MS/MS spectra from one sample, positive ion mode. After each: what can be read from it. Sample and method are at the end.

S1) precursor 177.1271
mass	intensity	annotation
57.0701	7	C4H9+
59.0494	2	C3H7O+
85.0648	5	C5H9O+ loss of C7H8
93.0697	2	C7H9+ loss of C5H8O
105.0693	2	C8H9+ loss of C4H8O
107.0855	3	C8H11+ loss of C4H6O
117.0697	2	C9H9+ loss of C3H8O
119.0856	3	C9H11+ loss of C3H6O
121.1011	3	C9H13+ loss of C3H4O
130.9784	2
131.0855	3	C10H11+ loss of C2H6O
133.0648	3	C9H9O+ loss of C3H8
133.1013	4	C10H13+ loss of C2H4O
135.1167	6	C10H15+ loss of C2H2O
136.0999	2
159.1170	4	C12H15+ loss of H2O
162.1037	15	C11H14O+•
177.1272	100	C12H17O+ precursor
Annotation?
Ion formula C12H17O+; adduct and structure open. RT 687 s.

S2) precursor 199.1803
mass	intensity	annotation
74.0964	100	C4H12N+
87.0442	4
100.0756	39	C5H10NO+ loss of C6H13N
111.0436	4
157.0646	7
171.1179	4
181.0992	4
199.1801	77	C11H23N2O+ precursor
What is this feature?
Likely formula C11H22N2O ([M+H]+, ion C11H23N2O+). Class: Organic carbonic acids and derivatives. RT 686 s.
Structure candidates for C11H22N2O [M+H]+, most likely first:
  3-cyclohexyl-1,1-diethylurea, CCN(CC)C(=O)NC1CCCCC1: 20%
  none of these: 80%

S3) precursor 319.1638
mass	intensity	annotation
83.0855	10	C6H11+
126.0913	27	C7H12NO+
136.0759	11	C8H10NO+
138.0915	10	C8H12NO+
148.0756	54	C9H10NO+
150.0911	7	C9H12NO+
166.0861	100	C9H12NO2+
168.1016	12	C9H14NO2+
178.0856	6	C10H12NO2+
194.0811	70	C10H12NO3+
231.1488	21	C14H19N2O+ loss of C3H4O3
256.0966	12	C15H14NO3+ loss of C2H9NO
259.1436	9	C15H19N2O2+ loss of C2H4O2
273.1593	55	C16H21N2O2+ loss of CH2O2
291.1707	18	C16H23N2O3+ loss of CO
301.1540	32	C17H21N2O3+ loss of H2O
302.1026	14
319.1641	19	C17H23N2O4+ precursor
Which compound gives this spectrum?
Likely formula C17H22N2O4 ([M+H]+, ion C17H23N2O4+). RT 689 s.

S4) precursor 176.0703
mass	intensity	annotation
130.0650	100	C9H8N+ loss of CH2O2
176.0704	28	C10H10NO2+ precursor
Annotation?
Ion formula C10H10NO2+; adduct and structure open. Another ion of the same compound would help confirm this. RT 689 s.

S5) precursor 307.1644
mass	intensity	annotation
83.0855	3
97.0649	7	C6H9O+
121.0643	3
122.0599	8	C7H8NO+
126.0910	3
138.0913	22	C8H12NO+
140.1070	16	C8H14NO+
150.0548	36	C8H8NO2+
152.0703	8	C8H10NO2+
164.0704	12	C9H10NO2+
230.1171	6	C14H16NO2+ loss of C2H7NO2
244.1330	11	C15H18NO2+ loss of CH5NO2
262.1438	5	C15H20NO3+ loss of CH3NO
271.1688	4
272.1276	43	C16H18NO3+ loss of H2O + NH3
289.1539	100	C16H21N2O3+ loss of H2O
289.1787	5
290.1380	23	C16H20NO4+ loss of NH3
Which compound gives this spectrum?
Ion formula C16H23N2O4+; adduct and structure open. RT 683 s.

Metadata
Organism or sample type: Homo sapiens
Preparation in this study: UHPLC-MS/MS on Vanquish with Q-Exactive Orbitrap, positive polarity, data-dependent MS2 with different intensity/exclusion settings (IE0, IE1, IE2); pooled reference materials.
Sample: treatment: vegan diet; extract: lyophilized; material: stool; method: LC-MS/MS positive, data-dependent MS2 setting IE2
Study: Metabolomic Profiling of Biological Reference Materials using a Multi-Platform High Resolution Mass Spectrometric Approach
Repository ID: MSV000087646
